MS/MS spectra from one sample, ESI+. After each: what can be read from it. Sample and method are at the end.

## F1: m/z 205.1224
75.045  0.042 C3H7O2+, 79.055  0.105 C6H7+, 83.050  0.046 C5H7O+, 85.029  0.075 C4H5O2+, 85.066  0.041 C5H9O+, 87.045  0.047 C4H7O2+, 95.050  0.050 C6H7O+, 97.065  0.051 C6H9O+, 99.045  0.082 C5H7O2+, 101.060  0.044 C5H9O2+, 109.065  0.046 C7H9O+ loss of C6H8O, 111.044  0.079 C6H7O2+ loss of C7H10, 113.060  0.049 C6H9O2+ loss of C7H8, 119.050  0.145 C8H7O+ loss of C5H10O, 127.039  0.082, 127.076  0.043 C7H11O2+ loss of C6H6, 139.075  0.047 C8H11O2+ loss of C5H6, 141.055  0.055, 146.060  0.081, 147.081  0.198 C10H11O+ loss of C3H6O, 151.076  0.084 C9H11O2+ loss of C4H6, 155.034  0.041, 161.096  0.066 C11H13O+ loss of C2H4O, 162.104  0.209 C11H14O+•, 163.112  0.341 C11H15O+ loss of C2H2O, 187.111  0.112 C13H15O+ loss of H2O, 188.071  0.091, 205.123  1.000 C13H17O2+ (precursor)
Interpretation: The ion is C13H17O2+. (p = 0.96). Elutes at 2.0 min.

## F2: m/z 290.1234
83.050  0.046 C5H7O+, 84.045  0.120 C4H6NO+, 96.045  0.067 C5H6NO+, 98.061  0.087 C5H8NO+, 99.045  0.059 C5H7O2+, 126.055  0.270 C6H8NO2+, 127.039  0.043 C6H7O3+, 135.044  0.052 C8H7O2+, 137.060  0.046 C8H9O2+, 138.055  1.000 C7H8NO2+, 144.066  0.209 C6H10NO3+, 153.091  0.046 C9H13O2+, 163.076  0.042 C10H11O2+, 167.070  0.049 C9H11O3+, 168.066  0.165 C8H10NO3+, 186.076  0.116 C8H12NO4+, 191.070  0.044 C11H11O3+ loss of CH9NO4, 195.066  0.048 C10H11O4+ loss of C2H9NO3, 195.102  0.045 C11H15O3+ loss of CH5NO4, 209.081  0.079 C11H13O4+ loss of CH7NO3, 219.102  0.048, 227.092  0.064 C11H15O5+ loss of CH5NO2, 237.076  0.065 C12H13O5+ loss of 2 H2O + NH3, 237.112  0.078, 255.086  0.081 C12H15O6+ loss of H2O + NH3, 255.124  0.071, 273.096  0.074, 273.131  0.054
Interpretation: The ion is C12H20NO7+. Likely class: Organooxygen compounds. (p = 1.00). Elutes at 2.0 min.

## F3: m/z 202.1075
83.050  1.000 C5H7O+, 84.045  0.446 C4H6NO+, 86.061  0.246 C4H8NO+, 95.050  0.170 C6H7O+, 96.081  0.149 C6H10N+, 97.065  0.270 C6H9O+, 98.061  0.280 C5H8NO+, 99.045  0.278 C5H7O2+, 110.061  0.398 C6H8NO+ loss of C3H8O3, 111.044  0.604 C6H7O2+ loss of C3H9NO2, 111.056  0.163, 114.055  0.181 C5H8NO2+ loss of C4H8O2, 124.076  0.308 C7H10NO+ loss of C2H6O3, 124.084  0.211, 125.060  0.662 C7H9O2+ loss of C2H7NO2, 126.055  0.235 C6H8NO2+ loss of C3H8O2, 128.071  0.770 C6H10NO2+ loss of C3H6O2, 140.071  0.159 C7H10NO2+ loss of C2H6O2, 142.050  0.151 C6H8NO3+ loss of C3H8O, 142.086  0.328 C7H12NO2+ loss of C2H4O2, 143.070  0.138 C7H11O3+ loss of C2H5NO, 152.071  0.206 C8H10NO2+ loss of CH6O2, 166.086  0.144 C9H12NO2+ loss of 2 H2O, 167.070  0.276 C9H11O3+ loss of H2O + NH3, 170.081  0.312 C8H12NO3+ loss of CH4O, 184.097  0.266 C9H14NO3+ loss of H2O, 185.081  0.293 C9H13O4+ loss of NH3, 202.107  0.337 C9H16NO4+ (precursor)
Interpretation: The ion is C9H16NO4+. (p = 1.00). Elutes at 2.0 min.

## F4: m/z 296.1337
81.034  0.134 C5H5O+, 85.029  0.136 C4H5O2+, 88.040  0.158, 97.029  0.954 C5H5O2+, 99.045  0.228 C5H7O2+, 103.040  0.258 C4H7O3+, 109.029  0.210 C6H5O2+, 127.039  0.835 C6H7O3+, 129.055  0.096 C6H9O3+, 139.039  0.208 C7H7O3+, 141.055  0.103 C7H9O3+, 145.050  0.108 C6H9O4+, 149.097  0.076 C10H13O+, 169.050  0.165 C8H9O4+, 178.086  0.085 C10H12NO2+, 187.060  1.000 C8H11O5+, 219.087  0.312 C9H15O6+ loss of C2H7NO2, 229.071  0.163 C10H13O6+ loss of CH9NO2, 232.096  0.095, 236.129  0.126, 238.107  0.191, 247.082  0.183 C10H15O7+ loss of CH7NO, 250.145  0.140, 264.087  0.078, 278.105  0.194, 278.141  0.166, 278.177  0.084, 279.134  0.117
Interpretation: Ion C11H22NO8+, likely [M+NH4]+ of C11H18O8; structure open. (p = 0.95). Elutes at 2.1 min.

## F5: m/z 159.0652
85.029  0.050 C4H5O2+ loss of C3H6O2, 95.050  0.240 C6H7O+ loss of CH2O2 + H2O, 99.045  0.231 C5H7O2+ loss of C2H4O2, 113.060  1.000 C6H9O2+ loss of CH2O2, 123.044  0.056 C7H7O2+ loss of 2 H2O, 141.055  0.550 C7H9O3+ loss of H2O
Interpretation: Ion C7H11O4+, likely [M+H]+ of C7H10O4; structure open. (p = 0.95). Elutes at 2.1 min.

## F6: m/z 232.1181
83.050  0.115 C5H7O+, 84.045  0.416 C4H6NO+, 85.029  0.825 C4H5O2+, 95.050  0.129 C6H7O+, 96.045  0.135 C5H6NO+, 98.061  0.547 C5H8NO+, 99.044  0.198 C5H7O2+, 109.065  0.138 C7H9O+, 111.044  0.237 C6H7O2+, 112.076  0.158 C6H10NO+, 113.060  0.150 C6H9O2+, 126.055  0.578 C6H8NO2+, 128.071  0.184 C6H10NO2+, 138.055  0.555 C7H8NO2+ loss of C3H10O3, 140.071  1.000 C7H10NO2+ loss of C3H8O3, 151.076  0.383 C9H11O2+ loss of CH7NO3, 152.071  0.143 C8H10NO2+ loss of C2H8O3, 155.070  0.191 C8H11O3+ loss of C2H7NO2, 168.065  0.116, 169.087  0.124 C9H13O3+ loss of CH5NO2, 172.097  0.110 C8H14NO3+ loss of C2H4O2, 173.081  0.114 C8H13O4+ loss of C2H5NO, 179.070  0.167 C10H11O3+ loss of 2 H2O + NH3, 182.082  0.124 C9H12NO3+ loss of CH6O2, 196.097  0.149 C10H14NO3+ loss of 2 H2O, 197.081  0.436 C10H13O4+ loss of H2O + NH3, 214.107  0.202, 215.092  0.202 C10H15O5+ loss of NH3
Interpretation: The ion is C10H18NO5+. (p = 1.00). Elutes at 2.1 min.

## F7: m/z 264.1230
83.050  0.034 C5H7O+, 84.045  0.049 C4H6NO+, 85.029  0.037 C4H5O2+, 98.060  0.030 C5H8NO+, 99.081  0.042 C6H11O+, 103.039  0.127 C4H7O3+, 109.065  0.117 C7H9O+, 111.044  0.075 C6H7O2+, 123.081  0.085, 126.055  0.082 C6H8NO2+, 127.076  0.150 C7H11O2+, 128.071  0.079 C6H10NO2+, 140.071  0.054 C7H10NO2+, 145.086  0.121 C7H13O3+, 169.086  0.430 C9H13O3+ loss of C5H5NO, 183.102  0.109 C10H15O3+ loss of C4H3NO, 193.085  0.043, 196.097  0.068 C10H14NO3+ loss of C4H4O, 211.097  0.062 C11H15O4+ loss of C3H3N, 214.107  0.090 C10H16NO4+ loss of C4H2, 218.117  0.109 C13H16NO2+ loss of CH2O2, 220.133  0.035 C13H18NO2+ loss of CO2, 228.102  0.042 C14H14NO2+ loss of 2 H2O, 229.107  0.041, 232.118  0.063, 246.112  0.337 C14H16NO3+ loss of H2O, 247.094  0.049, 264.124  1.000 C14H18NO4+ (precursor)
Interpretation: The ion is C14H18NO4+. (p = 1.00). Elutes at 2.1 min.

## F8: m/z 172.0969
83.050  0.066 C5H7O+ loss of C3H7NO2, 84.081  0.043 C5H10N+ loss of C3H4O3, 85.065  0.149 C5H9O+ loss of C3H5NO2, 95.050  0.143 C6H7O+ loss of C2H7NO2, 96.045  0.794 C5H6NO+ loss of C3H8O2, 98.061  0.104 C5H8NO+ loss of C3H6O2, 110.060  0.096 C6H8NO+ loss of C2H6O2, 112.076  0.326 C6H10NO+ loss of C2H4O2, 113.060  0.645 C6H9O2+ loss of C2H5NO, 126.092  0.034 C7H12NO+ loss of CH2O2, 130.086  0.153 C6H12NO2+ loss of C2H2O, 131.071  0.033 C6H11O3+ loss of C2H3N, 154.086  0.348 C8H12NO2+ loss of H2O, 172.097  1.000 C8H14NO3+ (precursor)
Interpretation: The ion is C8H14NO3+. (p = 0.99). Elutes at 2.1 min.

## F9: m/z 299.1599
111.044  0.023 C6H7O2+, 124.076  0.022 C7H10NO+, 138.055  0.026 C7H8NO2+, 175.075  0.018, 185.093  0.058 C8H13N2O3+, 189.091  0.021 C12H13O2+, 192.102  0.020 C11H14NO2+, 194.081  0.017 C10H12NO3+, 211.108  0.020 C10H15N2O3+ loss of C4H8O2, 224.115  0.027 C11H16N2O3+•, 225.123  0.045 C11H17N2O3+ loss of C3H6O2, 236.092  0.020 C12H14NO4+ loss of C2H9NO, 238.107  0.017 C12H16NO4+ loss of C2H7NO, 251.139  0.032, 253.119  0.053 C12H17N2O4+ loss of C2H6O, 253.155  0.019 C13H21N2O3+ loss of CH2O2, 254.101  0.028, 255.098  0.223 C11H15N2O5+ loss of C3H8, 263.102  0.020, 264.088  0.021, 267.095  0.021, 276.140  0.033, 281.112  0.050, 281.148  0.046, 281.193  0.018, 282.097  0.046, 284.137  0.114 C13H20N2O5+•, 299.160  1.000 C14H23N2O5+ (precursor)
Interpretation: Ion C14H23N2O5+, likely [M+H]+ of C14H22N2O5; structure open. (p = 0.92). Elutes at 2.2 min.

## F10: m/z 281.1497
123.081  0.041, 124.076  0.014 C7H10NO+, 135.081  0.013, 136.062  0.025, 141.055  0.037 C7H9O3+, 162.041  0.024, 163.112  0.014 C11H15O+, 221.132  0.013, 235.110  0.024, 235.145  0.013 C13H19N2O2+ loss of CH2O2, 245.129  0.304 C14H17N2O2+ loss of 2 H2O, 263.019  0.015, 263.104  0.038, 263.139  0.252 C14H19N2O3+ loss of H2O, 264.122  0.018, 281.150  1.000 C14H21N2O4+ (precursor)
Interpretation: The ion is C14H21N2O4+. (p = 0.99). Elutes at 2.2 min.

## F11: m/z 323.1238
83.050  0.067 C5H7O+, 85.029  0.072 C4H5O2+, 113.060  0.058 C6H9O2+, 123.081  0.111, 131.071  0.055 C6H11O3+, 138.055  0.078 C7H8NO2+, 145.086  0.101 C7H13O3+, 158.082  0.073 C7H12NO3+, 188.107  0.055 C12H14NO+, 190.087  0.061 C11H12NO2+, 216.102  0.077 C13H14NO2+, 217.098  0.055 C12H13N2O2+, 233.129  0.060 C13H17N2O2+ loss of C2H2O4, 259.111  0.094, 260.092  0.059 C14H14NO4+ loss of CH5NO2, 261.124  0.071 C14H17N2O3+ loss of CH2O3, 262.109  0.055 C14H16NO4+ loss of CH3NO2, 263.103  0.080 C13H15N2O4+ loss of C2H4O2, 273.087  0.060 C14H13N2O4+ loss of CH6O2, 273.122  0.059, 277.119  0.164 C14H17N2O4+ loss of CH2O2, 287.103  0.104 C15H15N2O4+ loss of 2 H2O, 291.098  0.149 C14H15N2O5+ loss of CH4O, 291.133  0.092, 305.113  0.419 C15H17N2O5+ loss of H2O, 305.150  0.241, 306.095  0.117, 323.124  1.000 C15H19N2O6+ (precursor)
Interpretation: The ion is C15H19N2O6+. (p = 0.94). Elutes at 2.2 min.

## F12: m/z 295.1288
97.065  0.035 C6H9O+, 99.045  0.041 C5H7O2+, 109.065  0.039 C7H9O+, 111.044  0.033 C6H7O2+, 113.060  0.038 C6H9O2+, 123.081  0.065, 124.076  0.038 C7H10NO+, 138.092  0.033 C8H12NO+, 140.071  0.042 C7H10NO2+, 155.070  0.047 C8H11O3+, 206.118  0.040 C12H16NO2+ loss of C2H3NO3, 231.113  0.068 C13H15N2O2+ loss of CH2O2 + H2O, 232.097  0.047 C13H14NO3+ loss of CH5NO2, 233.094  0.046, 233.129  0.074 C13H17N2O2+ loss of CH2O3, 234.113  0.048 C13H16NO3+ loss of CH3NO2, 235.109  0.054 C12H15N2O3+ loss of C2H4O2, 245.092  0.042 C13H13N2O3+ loss of CH6O2, 249.125  0.092 C13H17N2O3+ loss of CH2O2, 250.107  0.051, 251.139  0.041 C13H19N2O3+ loss of CO2, 259.108  0.068 C14H15N2O3+ loss of 2 H2O, 263.103  0.126 C13H15N2O4+ loss of CH4O, 277.082  0.056, 277.119  0.344 C14H17N2O4+ loss of H2O, 277.153  0.085, 278.103  0.091 C14H16NO5+ loss of NH3, 295.129  1.000 C14H19N2O5+ (precursor)
Interpretation: The ion is C14H19N2O5+. (p = 1.00). Elutes at 2.2 min.

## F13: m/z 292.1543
83.050  0.024 C5H7O+, 96.081  0.030 C6H10N+, 97.065  0.026 C6H9O+, 99.045  0.024 C5H7O2+, 109.065  0.028 C7H9O+, 111.044  0.038 C6H7O2+, 113.060  0.027 C6H9O2+, 115.039  0.035 C5H7O3+, 115.076  0.030 C6H11O2+, 123.081  0.032, 126.055  0.019 C6H8NO2+, 138.055  0.041 C7H8NO2+, 153.055  0.050 C8H9O3+, 171.102  0.021 C9H15O3+, 181.086  0.036 C10H13O3+, 193.086  0.028 C11H13O3+ loss of C5H9NO, 197.081  0.021 C10H13O4+ loss of C6H9N, 199.097  0.021 C10H15O4+ loss of C6H7N, 211.097  0.034 C11H15O4+ loss of C5H7N, 239.091  0.039, 246.111  0.023, 246.149  0.020 C15H20NO2+ loss of CH2O2, 247.095  0.029, 257.103  0.026, 274.109  0.052, 274.145  0.089 C16H20NO3+ loss of H2O, 275.108  0.021, 292.155  1.000 C16H22NO4+ (precursor)
Interpretation: The ion is C16H22NO4+. (p = 0.96). Elutes at 2.2 min.

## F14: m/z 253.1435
75.045  0.043 C3H7O2+, 85.029  0.092 C4H5O2+, 89.060  0.080, 99.045  1.000 C5H7O2+, 103.040  0.044 C4H7O3+, 109.065  0.042 C7H9O+, 115.076  0.041 C6H11O2+, 117.055  0.431 C5H9O3+, 122.073  0.065, 123.081  0.247, 124.076  0.042, 131.071  0.220 C6H11O3+, 135.081  0.045, 137.096  0.774, 149.096  0.121 C10H13O+, 161.096  0.094 C11H13O+ loss of C3H8O3, 165.091  0.054 C10H13O2+ loss of C4H8O2, 179.106  0.057, 193.100  0.044, 193.121  0.046, 207.115  0.047, 207.139  0.139 C13H19O2+ loss of CH2O2, 208.096  0.047, 221.093  0.086, 235.110  0.150, 235.135  0.097, 236.091  0.068, 253.146  0.409 C14H21O4+ (precursor)
Interpretation: Ion C14H21O4+, likely [M+H]+ of C14H20O4; structure open. (p = 0.83). Elutes at 2.2 min.

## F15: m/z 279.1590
83.050  0.074 C5H7O+, 97.029  0.066 C5H5O2+, 97.065  0.663 C6H9O+, 99.045  0.554 C5H7O2+, 111.045  0.082 C6H7O2+, 111.081  0.065 C7H11O+, 116.071  0.080, 122.073  0.256 C8H10O+•, 123.081  1.000, 127.039  0.087 C6H7O3+, 136.076  0.126, 139.075  0.140 C8H11O2+, 149.023  0.148 C8H5O3+, 157.087  0.092 C8H13O3+, 159.083  0.065, 165.091  0.073 C10H13O2+, 202.108  0.072, 216.103  0.067, 233.131  0.117, 234.113  0.074, 243.114  0.073, 247.109  0.128, 247.142  0.063, 261.087  0.094, 261.124  0.478, 261.151  0.070, 262.107  0.152, 279.162  0.919 C16H23O4+ (precursor)
Interpretation: Ion C16H23O4+, likely [M+H]+ of C16H22O4; structure open. (p = 0.92). Elutes at 2.2 min.

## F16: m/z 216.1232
83.050  0.111 C5H7O+, 84.045  0.078 C4H6NO+, 85.065  0.092 C5H9O+, 97.065  0.096 C6H9O+, 98.061  0.719 C5H8NO+, 110.061  0.082 C6H8NO+, 111.044  0.093 C6H7O2+, 112.076  0.123 C6H10NO+, 113.060  0.296 C6H9O2+, 124.040  0.063, 124.076  0.161 C7H10NO+ loss of C3H8O3, 125.060  0.226 C7H9O2+ loss of C3H9NO2, 128.071  0.070 C6H10NO2+ loss of C4H8O2, 139.039  0.070 C7H7O3+ loss of C3H11NO, 139.075  0.114 C8H11O2+ loss of C2H7NO2, 140.071  0.374 C7H10NO2+ loss of C3H8O2, 142.086  0.209 C7H12NO2+ loss of C3H6O2, 154.123  0.103 C9H16NO+ loss of CH2O3, 156.066  0.188 C7H10NO3+ loss of C3H8O, 156.102  0.316 C8H14NO2+ loss of C2H4O2, 166.051  0.076, 166.086  0.157 C9H12NO2+ loss of CH6O2, 172.098  0.078 C8H14NO3+ loss of C2H4O, 184.060  0.077, 184.097  0.182 C9H14NO3+ loss of CH4O, 198.112  0.096, 198.149  0.066, 216.123  1.000 C10H18NO4+ (precursor)
Interpretation: The ion is C10H18NO4+. (p = 1.00). Elutes at 2.2 min.

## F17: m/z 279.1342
85.029  0.036 C4H5O2+, 97.029  0.046 C5H5O2+, 97.065  0.314 C6H9O+, 99.045  0.355 C5H7O2+, 101.060  0.034 C5H9O2+, 103.039  0.035 C4H7O3+, 111.081  0.043 C7H11O+, 115.076  0.031 C6H11O2+, 122.073  0.130 C8H10O+•, 123.081  0.500, 127.039  0.050 C6H7O3+, 135.081  0.033, 139.076  0.069 C8H11O2+, 149.023  0.066 C8H5O3+, 157.086  0.041 C8H13O3+, 165.091  0.036 C10H13O2+, 177.128  0.041 C12H17O+, 202.108  0.031 C9H16NO4+ loss of C5H3N, 216.102  0.054 C13H14NO2+ loss of CH5NO2, 233.132  0.051, 234.112  0.040, 243.114  0.036 C14H15N2O2+ loss of 2 H2O, 247.108  0.057 C13H15N2O3+ loss of CH4O, 261.087  0.061, 261.124  0.235 C14H17N2O3+ loss of H2O, 261.150  0.045, 262.107  0.086, 279.134  1.000 C14H19N2O4+ (precursor)
Interpretation: Best ion formula, uncertain: C14H19N2O4+. (p = 0.86). Elutes at 2.3 min.

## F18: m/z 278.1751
84.045  0.011 C4H6NO+, 97.065  0.010 C6H9O+, 98.061  0.012 C5H8NO+, 99.045  0.011 C5H7O2+, 103.039  0.015 C4H7O3+, 109.065  0.012 C7H9O+, 110.060  0.014 C6H8NO+, 111.044  0.014 C6H7O2+, 123.081  0.023, 125.060  0.035 C7H9O2+, 126.055  0.023 C6H8NO2+, 128.071  0.027 C6H10NO2+, 141.091  0.017 C8H13O2+, 142.086  0.012 C7H12NO2+, 155.070  0.013 C8H11O3+, 158.081  0.112 C7H12NO3+, 169.086  0.010 C9H13O3+, 183.066  0.011, 183.101  0.013 C10H15O3+ loss of C6H9N, 184.097  0.022 C9H14NO3+ loss of C7H10, 197.081  0.010, 225.112  0.013, 228.086  0.016, 232.135  0.010 C14H18NO2+ loss of C2H6O, 246.132  0.011, 260.130  0.022, 260.166  0.010 C16H22NO2+ loss of H2O, 278.175  1.000 C16H24NO3+ (precursor)
Interpretation: The ion is C16H24NO3+. (p = 0.99). Elutes at 2.3 min.

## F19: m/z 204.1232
81.071  0.270 C6H9+, 83.050  0.070 C5H7O+, 88.076  0.068, 97.065  0.100 C6H9O+, 99.081  0.092 C6H11O+, 102.055  0.067, 109.065  1.000 C7H9O+ loss of C2H9NO3, 111.044  0.139 C6H7O2+ loss of C3H11NO2, 111.081  0.062 C7H11O+ loss of C2H7NO3, 112.076  0.062, 115.039  0.085 C5H7O3+ loss of C4H11NO, 123.081  0.304, 126.055  0.076, 126.092  0.431, 127.076  0.189 C7H11O2+ loss of C2H7NO2, 129.055  0.232 C6H9O3+ loss of C3H9NO, 129.091  0.093 C7H13O2+ loss of C2H5NO2, 138.055  0.093, 141.091  0.368 C8H13O2+ loss of CH5NO2, 144.066  0.122, 151.076  0.096 C9H11O2+ loss of 2 H2O + NH3, 154.086  0.320 C8H12NO2+ loss of CH6O2, 158.118  0.059 C8H16NO2+ loss of CH2O2, 169.086  0.894 C9H13O3+ loss of H2O + NH3, 172.061  0.064, 172.097  0.060 C8H14NO3+ loss of CH4O, 187.097  0.149 C9H15O4+ loss of NH3, 204.122  0.144 C9H18NO4+ (precursor)
Interpretation: The ion is C9H18NO4+. (p = 1.00). Elutes at 2.3 min.

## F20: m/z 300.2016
89.060  1.000 C4H9O2+ (*CCOCCO), 133.086  0.599, 177.112  0.175, 227.176  0.078, 239.149  0.046 C10H23O6+ (*OCCOCCOCCOCCOCCO), 282.098  0.043, 283.175  0.440 C12H27O7+ loss of NH3
Interpretation: [M+NH4]+ of C12H26O7: Hexaethylene glycol, OCCOCCOCCOCCOCCOCCO. Likely class: Organooxygen compounds. (p = 0.93). Elutes at 2.4 min.
Ranked candidates for C12H26O7 [M+NH4]+: 0.93 Hexaethylene glycol, OCCOCCOCCOCCOCCOCCO; 0.07 none of these

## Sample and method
Source given for the study: environmental samples
Acquired on: Q Exactive
Study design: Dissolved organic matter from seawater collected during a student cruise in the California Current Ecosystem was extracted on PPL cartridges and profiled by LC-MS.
Material: seawater dissolved organic matter
Extract: solid-phase extraction, PPL cartridge
Setting: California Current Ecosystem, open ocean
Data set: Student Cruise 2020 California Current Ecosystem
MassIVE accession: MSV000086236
